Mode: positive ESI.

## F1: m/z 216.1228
minor [0-25%]	69.070 [C5H9+]; 71.049 [C4H7O+]; 81.070 [C6H9+]; 86.060; 87.044 [C4H7O2+]; 93.070 [C7H9+]; 95.049 [C6H7O+]; 95.085 [C7H11+]; 97.065 [C6H9O+]; 99.044 [C5H7O2+]; 107.085; 109.065; 111.080 [C7H11O+]; 125.060; 127.112 [C8H15O+ loss of C2H3NO3]; 130.122; 135.080 [C9H11O+ loss of CH7NO3]; 137.096; 139.075 [C8H11O2+ loss of C2H7NO2]; 143.070 [C7H11O3+ loss of C3H7NO]; 151.111; 151.937; 153.091 [C9H13O2+ loss of CH5NO2]; 155.106 [C9H15O2+ loss of CH3NO2]; 161.081 [C7H13O4+ loss of C3H5N]; 163.075 [C10H11O2+ loss of 2 H2O + NH3]; 179.106; 182.089; 192.948; 193.947; 197.117; 198.001; 199.152
major [25-100%]	181.086 [C10H13O3+ loss of H2O + NH3]; 198.149; 199.096 [C10H15O4+ loss of NH3]
Interpretation: Composition C10H18NO4+; not identified further. It comes off at 123 s.

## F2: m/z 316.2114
minor [0-25%]	62.060 [C2H8NO+]; 81.070; 84.081; 103.094; 115.039; 123.117 [C9H15+]; 128.107; 184.169
major [25-100%]	102.091 [C5H12NO+]; 316.211 [precursor]
Interpretation: C16H30NO5+; most likely C16H29NO5 as [M+H]+. No structure assigned. It comes off at 124 s.
Ranked candidates for C16H29NO5 [M+H]+: COC(=O)CCC(=O)OCCN1C(C)(C)CC(O)CC1(C)C, p=0.11; CC1(C)CC(OC(=O)CCCC(=O)O)CC(C)(C)N1CCO (in silico), p=0.03; COC(=O)CCC(=O)OC1CC(C)(C)N(CCO)C(C)(C)C1 (in silico), p=0.03; not listed, p=0.83

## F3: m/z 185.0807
minor [0-25%]	84.960; 110.036; 139.039 [C7H7O3+ loss of C2H6O]; 170.057
major [25-100%]	125.060 [C7H9O2+ loss of C2H4O2]; 153.054 [C8H9O3+ loss of CH4O]; 154.062 [C8H10O3+•]; 185.081 [precursor]
Interpretation: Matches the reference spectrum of 3,4,5-Trimethoxyphenol. Formula C9H12O4, ion [M+H]+, structure COc1cc(O)cc(OC)c1OC. It comes off at 124 s.

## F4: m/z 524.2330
minor [0-25%]	85.028 [C4H5O2+]; 97.028; 115.039; 133.050; 135.080; 153.055 [C8H9O3+]; 163.075 [C10H11O2+]; 167.070 [C9H11O3+]; 170.057; 186.084; 195.102 [C11H15O3+]; 197.080; 209.080; 251.092; 281.103
major [25-100%]	185.081 [C9H13O4+]; 213.112 [C11H17O4+]
Interpretation: C22H38NO13+; most likely C22H34O13 as [M+NH4]+. No structure assigned. It comes off at 124 s.

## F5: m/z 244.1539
minor [0-25%]	70.065; 71.049 [C4H7O+]; 83.086 [C6H11+]; 85.065 [C5H9O+]; 93.070 [C7H9+]; 95.085 [C7H11+]; 97.065 [C6H9O+]; 109.101 [C8H13+]; 111.080 [C7H11O+]; 113.060 [C6H9O2+]; 119.086 [C9H11+]; 121.101 [C9H13+]; 123.080 [C8H11O+]; 132.102; 179.106 [C11H15O2+ loss of CH7NO2]; 191.107 [C12H15O2+ loss of 2 H2O + NH3]; 221.059; 225.995
major [25-100%]	81.070 [C6H9+]; 84.044; 85.028 [C4H5O2+]; 86.096; 95.049 [C6H7O+]; 99.044 [C5H7O2+]; 101.060 [C5H9O2+]; 107.085 [C8H11+]; 109.065 [C7H9O+]; 125.096 [C8H13O+]; 139.075 [C8H11O2+]; 143.106 [C8H15O2+]; 149.096 [C10H13O+ loss of C2H9NO3]; 167.106 [C10H15O2+ loss of C2H7NO2]; 197.130; 203.049; 207.137; 209.117 [C12H17O3+ loss of H2O + NH3]
Interpretation: Composition C12H22NO4+; not identified further. It comes off at 125 s.

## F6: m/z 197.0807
minor [0-25%]	55.018; 69.070; 71.049; 81.070 [C6H9+]; 83.049; 91.054; 93.070 [C7H9+]; 95.049 [C6H7O+]; 95.085; 97.065; 99.044; 107.085; 109.065 [C7H9O+ loss of C3H4O3]; 109.101 [C8H13+ loss of C2O4]; 113.964; 119.085 [C9H11+ loss of CH2O4]; 131.974; 133.101; 137.060 [C8H9O2+ loss of C2H4O2]; 137.096; 149.060; 151.075 [C9H11O2+ loss of CH2O2]; 151.111; 152.042; 154.056; 161.096; 165.055; 174.985; 179.105; 180.074; 182.057
major [25-100%]	73.028 [C3H5O2+]; 125.060 [C7H9O2+ loss of C3H4O2]; 151.039 [C8H7O3+ loss of C2H6O]; 179.070 [C10H11O3+ loss of H2O]; 197.080 [precursor]
Interpretation: Composition C10H13O4+; not identified further. It comes off at 126 s.

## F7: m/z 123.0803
minor [0-25%]	53.039 [C4H5+ loss of C4H6O]; 55.018; 55.054 [C4H7+ loss of C4H4O]; 67.054 [C5H7+ loss of C3H4O]; 79.018 [C5H3O+ loss of C3H8]; 79.054 [C6H7+ loss of C2H4O]; 80.049; 81.034 [C5H5O+ loss of C3H6]; 81.070 [C6H9+ loss of C2H2O]; 88.023; 93.070 [C7H9+ loss of CH2O]; 96.044; 96.052; 96.081; 96.089; 105.033; 105.070 [C8H9+ loss of H2O]; 112.039
major [25-100%]	95.049 [C6H7O+ loss of C2H4]; 95.085 [C7H11+ loss of CO]; 123.080 [precursor]
Interpretation: Composition C8H11O+; not identified further. It comes off at 127 s.

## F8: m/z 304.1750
minor [0-25%]	69.034 [C4H5O+]; 70.065; 114.063; 125.059; 137.060 [C8H9O2+]; 151.039; 185.117; 251.128
major [25-100%]	113.060 [C6H9O2+]
Interpretation: C14H26NO6+; most likely C14H22O6 as [M+NH4]+. No structure assigned. It comes off at 136 s.
Ranked candidates for C14H22O6 [M+NH4]+: C=C(C)C(=O)OCCOCCOCCOC(=O)C(=C)C, p=0.45; 9,10-dihydro-(6R,11R,12R,14R)-colletodiol, CC1CC(O)C(O)CCC(=O)OC(C)CC=CC(=O)O1, p=0.04; 8-[2-(2-methylprop-2-enoyloxy)ethoxy]-8-oxooctanoic acid, C=C(C)C(=O)OCCOC(=O)CCCCCCC(=O)O, p=0.04; not listed, p=0.47

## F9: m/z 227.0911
minor [0-25%]	95.049; 100.112; 109.065 [C7H9O+]; 123.080; 125.060; 135.044 [C8H7O2+ loss of C3H8O3]; 137.059 [C8H9O2+ loss of C3H6O3]; 139.075 [C8H11O2+ loss of C3H4O3]; 149.096; 151.075 [C9H11O2+ loss of C2H4O3]; 152.046; 153.054; 155.070 [C8H11O3+ loss of C3H4O2]; 163.039 [C9H7O3+ loss of C2H8O2]; 166.062 [C9H10O3+•]; 167.107; 168.073; 179.067; 181.086 [C10H13O3+ loss of CH2O2]; 183.065 [C9H11O4+ loss of C2H4O]; 195.065 [C10H11O4+ loss of CH4O]; 196.072; 209.116; 210.084
major [25-100%]	167.070 [C9H11O3+ loss of C2H4O2]; 178.062 [C10H10O3+•]; 209.081 [C11H13O4+ loss of H2O]; 227.091 [precursor]
Interpretation: Composition C11H15O5+; not identified further. May be an in-source fragment. It comes off at 137 s.

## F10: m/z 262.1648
minor [0-25%]	55.018 [C3H3O+]; 57.034 [C3H5O+]; 105.070 [C8H9+]; 109.064 [C7H9O+]; 116.070; 120.081; 125.060 [C7H9O2+]; 127.075 [C7H11O2+]; 149.096 [C10H13O+]; 153.091 [C9H13O2+]; 167.106 [C10H15O2+ loss of C2H9NO3]; 169.086 [C9H13O3+ loss of C3H11NO2]; 181.085 [C10H13O3+ loss of C2H11NO2]; 181.122 [C11H17O2+ loss of CH7NO3]; 185.080 [C9H13O4+ loss of C3H11NO]; 191.107 [C12H15O2+ loss of H9NO3]; 204.078; 221.079; 235.096; 238.929; 243.121; 245.116; 245.138 [C12H21O5+ loss of NH3]; 256.940
major [25-100%]	81.033 [C5H5O+]; 81.070 [C6H9+]; 91.054 [C7H7+]; 95.049 [C6H7O+]; 95.085 [C7H11+]; 99.044 [C5H7O2+]; 117.054 [C5H9O3+]; 123.080 [C8H11O+]; 141.091 [C8H13O2+]; 151.075 [C9H11O2+]; 209.117 [C12H17O3+ loss of 2 H2O + NH3]; 227.127 [C12H19O4+ loss of H2O + NH3]
Interpretation: Composition C12H24NO5+; not identified further. It comes off at 141 s.

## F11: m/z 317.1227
minor [0-25%]	69.034 [C4H5O+]; 81.033 [C5H5O+]; 81.070 [C6H9+]; 87.044 [C4H7O2+]; 97.028 [C5H5O2+]; 99.044 [C5H7O2+]; 103.094; 115.039 [C5H7O3+]; 116.107; 133.049 [C5H9O4+]; 149.060 [C9H9O2+]; 150.063; 153.054 [C8H9O3+]; 170.057 [C8H10O4+•]; 178.062 [C10H10O3+•]; 181.086 [C10H13O3+]; 182.057 [C9H10O4+•]; 192.078; 195.063; 219.101 [C13H15O3+ loss of CH6O5]; 220.073; 221.080 [C12H13O4+ loss of C2H8O4]; 223.097 [C12H15O4+ loss of C2H6O4]; 227.091 [C11H15O5+ loss of C3H6O3]; 235.096 [C13H15O4+ loss of CH6O4]; 251.091 [C13H15O5+ loss of CH6O3]; 265.143
major [25-100%]	102.091; 123.117 [C9H15+]; 167.070 [C9H11O3+]; 185.081 [C9H13O4+]; 194.057 [C10H10O4+•]; 197.081 [C10H13O4+]; 209.081 [C11H13O4+]; 263.091 [C14H15O5+ loss of 3 H2O]; 281.102 [C14H17O6+ loss of 2 H2O]
Interpretation: C14H21O8+; most likely C14H20O8 as [M+H]+. No structure assigned. It comes off at 142 s.

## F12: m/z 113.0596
minor [0-25%]	53.003; 57.034 [C3H5O+ loss of C3H4O]; 67.054 [C5H7+ loss of CH2O2]; 68.050; 69.070 [C5H9+ loss of CO2]; 70.029; 70.037; 70.065; 71.049 [C4H7O+ loss of C2H2O]; 72.937; 79.054; 85.065 [C5H9O+ loss of CO]; 86.060; 90.948; 95.049 [C6H7O+ loss of H2O]; 95.085; 96.008; 96.044; 96.081; 97.065; 108.958
major [25-100%]	69.034 [C4H5O+ loss of C2H4O]; 113.060 [precursor]
Interpretation: Composition C6H9O2+; not identified further. It comes off at 143 s.
Ranked candidates for C6H10O3 [M+H-H2O]+: (Hydroxyethyl)methacrylate, C=C(C)C(=O)OCCO, p=0.14; not listed, p=0.86

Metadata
Source given for the study: built environment
MS platform: Q Exactive
Run details: extract: 50% ethanol; material: metal surface swab; method: C18 positive ESI Q Exactive Plus; setting: teaching building; surface location: door_handle_labOrOffice
Data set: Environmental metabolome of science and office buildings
Keywords: built environment
Repository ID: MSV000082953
